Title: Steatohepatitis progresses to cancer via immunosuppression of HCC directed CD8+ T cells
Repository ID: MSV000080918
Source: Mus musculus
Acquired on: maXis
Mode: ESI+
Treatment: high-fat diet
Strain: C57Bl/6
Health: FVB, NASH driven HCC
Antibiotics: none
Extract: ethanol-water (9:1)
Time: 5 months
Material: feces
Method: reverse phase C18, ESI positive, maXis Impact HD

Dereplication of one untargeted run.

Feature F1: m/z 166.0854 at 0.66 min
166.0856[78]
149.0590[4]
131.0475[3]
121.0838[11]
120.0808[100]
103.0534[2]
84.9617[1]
Composition C9H12NO2+; not identified further. Confidence 0.92.
Fragment ions: m/z 166.0856 C9H12NO2+ precursor; m/z 120.0808 C8H10N+ loss of CH2O2

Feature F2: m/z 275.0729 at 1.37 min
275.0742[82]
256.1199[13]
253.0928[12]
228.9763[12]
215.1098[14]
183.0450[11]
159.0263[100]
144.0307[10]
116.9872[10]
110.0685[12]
Likely formula C10H12N4O4 ([M+Na]+, ion C10H12N4NaO4+). This ion alone may not settle the call. Confidence 0.91.
Fragment ions: m/z 275.0742 C10H12N4NaO4+ precursor; m/z 159.0263 C5H4N4NaO+ loss of C5H8O3

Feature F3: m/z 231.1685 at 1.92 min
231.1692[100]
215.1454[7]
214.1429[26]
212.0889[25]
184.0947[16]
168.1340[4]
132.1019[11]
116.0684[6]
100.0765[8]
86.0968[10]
Likely formula C11H22N2O3 ([M+H]+, ion C11H23N2O3+). Confidence 0.96.
Fragment ions: m/z 231.1692 C11H23N2O3+ precursor; m/z 214.1429 C11H20NO3+ loss of NH3; m/z 132.1019 C6H14NO2+ loss of C5H9NO; m/z 116.0684 C5H10NO2+ loss of C6H13NO; m/z 100.0765 C5H10NO+ loss of C6H13NO2; m/z 86.0968 C5H12N+ loss of C6H11NO3
Structure candidates for C11H22N2O3 [M+H]+, most likely first: 2-(5-aminopentanoylamino)-4-methylpentanoic acid, CC(C)CC(NC(=O)CCCCN)C(=O)O 36%; 2-(5-aminopentanoylamino)-3-methylpentanoic acid, CCC(C)C(NC(=O)CCCCN)C(=O)O (in silico) 3%; other 61%

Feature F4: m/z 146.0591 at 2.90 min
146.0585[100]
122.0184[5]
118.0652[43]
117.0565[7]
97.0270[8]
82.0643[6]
Composition C9H8NO+; not identified further. Confidence 1.00.
Fragment ions: m/z 146.0585 C9H8NO+ precursor; m/z 118.0652 C8H8N+ loss of CO

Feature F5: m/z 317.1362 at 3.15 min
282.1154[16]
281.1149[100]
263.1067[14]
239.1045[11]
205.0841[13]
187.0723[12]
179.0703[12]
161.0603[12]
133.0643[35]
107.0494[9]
Likely formula C18H20O5 ([M+H]+, ion C18H21O5+). Confidence 0.97.
Fragment ions: m/z 281.1149 C18H17O3+ loss of 2 H2O; m/z 263.1067 C18H15O2+ loss of 3 H2O; m/z 239.1045 C16H15O2+ loss of C2H6O3; m/z 205.0841 C12H13O3+ loss of C6H8O2; m/z 187.0723 C12H11O2+ loss of C6H10O3; m/z 179.0703 C10H11O3+ loss of C8H10O2; m/z 161.0603 C10H9O2+ loss of C8H12O3; m/z 133.0643 C9H9O+ loss of C9H12O4; m/z 107.0494 C7H7O+

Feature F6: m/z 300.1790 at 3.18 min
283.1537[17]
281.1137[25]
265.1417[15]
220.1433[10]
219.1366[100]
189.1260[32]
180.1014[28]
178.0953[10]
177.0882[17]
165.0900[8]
Composition C15H26NO5+; not identified further. Confidence 1.00.
Fragment ions: m/z 283.1537 C15H23O5+ loss of NH3; m/z 265.1417 C15H21O4+ loss of H2O + NH3; m/z 219.1366 C14H19O2+ loss of CH7NO3; m/z 189.1260 C13H17O+ loss of C2H9NO4; m/z 180.1014 C10H14NO2+ loss of C5H12O3; m/z 165.0900 C10H13O2+ loss of C5H13NO3

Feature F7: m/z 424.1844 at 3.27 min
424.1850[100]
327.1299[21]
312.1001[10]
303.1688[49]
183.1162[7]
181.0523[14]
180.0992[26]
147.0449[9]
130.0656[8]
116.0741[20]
Likely formula C21H27N3O5 ([M+Na]+, ion C21H27N3NaO5+). This ion alone may not settle the call. Confidence 0.90.
Fragment ions: m/z 424.1850 C21H27N3NaO5+ precursor; m/z 183.1162 C14H15+; m/z 130.0656 C9H8N+

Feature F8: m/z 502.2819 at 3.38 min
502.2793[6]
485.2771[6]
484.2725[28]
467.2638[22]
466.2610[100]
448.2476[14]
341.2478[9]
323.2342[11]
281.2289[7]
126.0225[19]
Likely formula C25H43NO7S ([M+H]+, ion C25H44NO7S+). Class: Steroids and steroid derivatives. Confidence 0.98.
Fragment ions: m/z 502.2793 C25H44NO7S+ precursor; m/z 484.2725 C25H42NO6S+ loss of H2O; m/z 466.2610 C25H40NO5S+ loss of 2 H2O; m/z 448.2476 C25H38NO4S+ loss of 3 H2O; m/z 323.2342 C23H31O+ loss of C2H13NO6S; m/z 281.2289 C18H33S+; m/z 126.0225 C2H8NO3S+
Structure candidates for C25H43NO7S [M+H]+, most likely first: CC(CC(=O)NCCS(=O)(=O)O)C1CCC2C3C(O)C(O)C4CC(O)CCC4(C)C3CCC12C (in silico) 14%; CC(CC(=O)NCCS(=O)(=O)O)C1CCC2C3C(O)CC4CC(O)CCC4(C)C3CC(O)C12C 6%; other 80%

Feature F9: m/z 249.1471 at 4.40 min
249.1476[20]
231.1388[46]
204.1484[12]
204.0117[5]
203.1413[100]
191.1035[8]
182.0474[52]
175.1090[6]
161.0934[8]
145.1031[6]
Composition C15H21O3+; not identified further. Confidence 1.00.
Fragment ions: m/z 249.1476 C15H21O3+ precursor; m/z 231.1388 C15H19O2+ loss of H2O; m/z 203.1413 C14H19O+ loss of CH2O2; m/z 191.1035 C12H15O2+ loss of C3H6O; m/z 175.1090 C12H15O+ loss of C3H6O2; m/z 161.0934 C11H13O+ loss of C4H8O2

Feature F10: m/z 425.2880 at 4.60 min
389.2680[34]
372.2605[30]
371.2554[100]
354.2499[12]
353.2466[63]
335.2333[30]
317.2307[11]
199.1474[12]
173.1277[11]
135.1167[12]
Likely formula C24H40O6 ([M+H]+, ion C24H41O6+). Confidence 0.93.
Fragment ions: m/z 389.2680 C24H37O4+ loss of 2 H2O; m/z 371.2554 C24H35O3+ loss of 3 H2O; m/z 353.2466 C24H33O2+ loss of H8O4; m/z 335.2333 C24H31O+ loss of H10O5; m/z 317.2307 C17H33O5+ loss of C7H8O; m/z 199.1474 C15H19+; m/z 135.1167 C10H15+

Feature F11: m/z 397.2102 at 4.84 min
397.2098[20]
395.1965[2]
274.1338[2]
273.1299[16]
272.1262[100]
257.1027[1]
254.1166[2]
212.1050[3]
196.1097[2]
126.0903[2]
Composition C23H29N2O4+; not identified further. Confidence 0.97.
Fragment ions: m/z 397.2098 C23H29N2O4+ precursor; m/z 272.1262 C16H18NO3+ loss of C7H11NO

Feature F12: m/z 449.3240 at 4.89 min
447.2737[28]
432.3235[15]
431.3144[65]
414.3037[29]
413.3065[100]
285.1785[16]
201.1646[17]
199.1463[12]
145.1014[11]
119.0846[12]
Composition C27H45O5+; not identified further. Confidence 0.95.
Fragment ions: m/z 431.3144 C27H43O4+ loss of H2O; m/z 413.3065 C27H41O3+ loss of 2 H2O; m/z 201.1646 C15H21+; m/z 199.1463 C15H19+; m/z 145.1014 C11H13+; m/z 119.0846 C9H11+

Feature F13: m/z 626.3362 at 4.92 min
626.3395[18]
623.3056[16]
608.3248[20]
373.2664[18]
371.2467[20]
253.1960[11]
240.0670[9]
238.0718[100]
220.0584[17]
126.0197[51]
Ion C34H41FN9O2+; neutral C34H40FN9O2, RDBE 19; structure open.
Fragment ions: m/z 626.3395 C34H41FN9O2+ precursor; m/z 608.3248 C34H39FN9O+ loss of H2O; m/z 240.0670 C12H7FN5+

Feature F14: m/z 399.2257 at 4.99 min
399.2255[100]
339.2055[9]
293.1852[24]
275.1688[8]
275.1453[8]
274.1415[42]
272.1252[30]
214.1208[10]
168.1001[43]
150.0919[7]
Likely formula C23H30N2O4 ([M+H]+, ion C23H31N2O4+). Confidence 0.92.
Fragment ions: m/z 399.2255 C23H31N2O4+ precursor; m/z 339.2055 C21H27N2O2+ loss of C2H4O2; m/z 274.1415 C16H20NO3+ loss of C7H11NO; m/z 272.1252 C16H18NO3+ loss of C7H13NO; m/z 214.1208 C14H16NO+ loss of C9H15NO3; m/z 168.1001 C9H14NO2+; m/z 150.0919 C9H12NO+

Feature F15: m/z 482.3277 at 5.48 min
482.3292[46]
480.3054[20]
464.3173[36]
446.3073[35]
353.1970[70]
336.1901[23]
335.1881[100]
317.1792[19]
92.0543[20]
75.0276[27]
Likely formula C27H47NO4S ([M+H]+, ion C27H48NO4S+). Confidence 0.93.
Fragment ions: m/z 482.3292 C27H48NO4S+ precursor; m/z 464.3173 C27H46NO3S+ loss of H2O; m/z 446.3073 C27H44NO2S+ loss of 2 H2O; m/z 317.1792 C16H29O4S+ loss of C11H19N; m/z 75.0276 C3H7S+
Structure candidates for C27H47NO4S [M+H]+, most likely first: CSCCNC(=O)CCC(C)C1CCC2C3C(O)C(O)C4CC(O)CCC4(C)C3CCC12C 26%; CSCCNC(=O)CCC(C)C1CCC2C3C(O)CC4CC(O)CCC4(C)C3CC(O)C12C 11%; CSCCNC1CCC2(C)C(C1)CC(O)C1C2CC(O)C2(C)C(C(C)CCC(=O)O)CCC12 7%; other 56%

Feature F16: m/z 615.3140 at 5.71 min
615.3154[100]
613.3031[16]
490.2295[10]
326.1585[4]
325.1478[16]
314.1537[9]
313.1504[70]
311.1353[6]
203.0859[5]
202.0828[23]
Likely formula C33H44N4O6 ([M+Na]+, ion C33H44N4NaO6+). Confidence 0.91.
Structure candidates for C33H44N4O6 [M+Na]+, most likely first: CCC1=C(C)C(Cc2[nH]c(Cc3[nH]c(CC4NC(=O)C(CC)=C4C)c(C)c3CCC(=O)O)c(CCC(=O)O)c2C)NC1=O 27%; Urobilinogen, CCC1=C(C)C(Cc2[nH]c(Cc3[nH]c(CC4NC(=O)C(C)=C4CC)c(C)c3CCC(=O)O)c(CCC(=O)O)c2C)NC1=O 26%; other 47%

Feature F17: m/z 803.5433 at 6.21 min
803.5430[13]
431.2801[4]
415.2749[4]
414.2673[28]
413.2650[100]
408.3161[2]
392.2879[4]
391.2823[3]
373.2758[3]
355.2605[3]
Composition C48H76NaO8+; not identified further. Class: Steroids and steroid derivatives. Confidence 1.00.
Fragment ions: m/z 803.5430 C48H76NaO8+ precursor; m/z 415.2749 C24H40NaO4+

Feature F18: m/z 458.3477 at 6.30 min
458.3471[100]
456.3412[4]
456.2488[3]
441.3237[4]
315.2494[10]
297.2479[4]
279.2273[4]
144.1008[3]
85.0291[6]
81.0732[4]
Fragments are those of a acylcarnitine. Mass fits CAR 18:1;O2, C25H47NO6, as [M+H]+. The places of the oxygens and of any double bond are not determined.
Fragment ions: m/z 458.3471 C25H48NO6+ precursor; m/z 315.2494 C18H35O4+ loss of C7H13NO2; m/z 279.2273 C18H31O2+ loss of C7H17NO4; m/z 144.1008 C7H14NO2+; m/z 85.0291 C4H5O2+

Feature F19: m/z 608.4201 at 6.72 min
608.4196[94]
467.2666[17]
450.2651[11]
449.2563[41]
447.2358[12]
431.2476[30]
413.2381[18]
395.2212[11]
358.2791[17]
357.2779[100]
Unknown.

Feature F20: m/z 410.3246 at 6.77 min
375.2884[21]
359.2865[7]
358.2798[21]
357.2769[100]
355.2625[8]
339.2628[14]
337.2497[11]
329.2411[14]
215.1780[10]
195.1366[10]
Composition C24H44NO4+; not identified further. Confidence 0.98.
Fragment ions: m/z 375.2884 C24H39O3+ loss of H2O + NH3; m/z 357.2769 C24H37O2+ loss of 2 H2O + NH3; m/z 339.2628 C24H35O+ loss of H9NO3; m/z 215.1780 C16H23+ loss of C8H21NO4; m/z 195.1366 C12H19O2+
Structure candidates for C24H40O4 [M+NH4]+, most likely first: ChenoDeoxyCholic acid, CC(CCC(=O)O)C1CCC2C3C(O)CC4CC(O)CCC4(C)C3CCC12C 7%; Hyodeoxycholic acid, CC(CCC(=O)O)C1CCC2C3CC(O)C4CC(O)CCC4(C)C3CCC12C 5%; Deoxycholic acid, CC(CCC(=O)O)C1CCC2C3CCC4CC(O)CCC4(C)C3CC(O)C12C 3%; other 85%
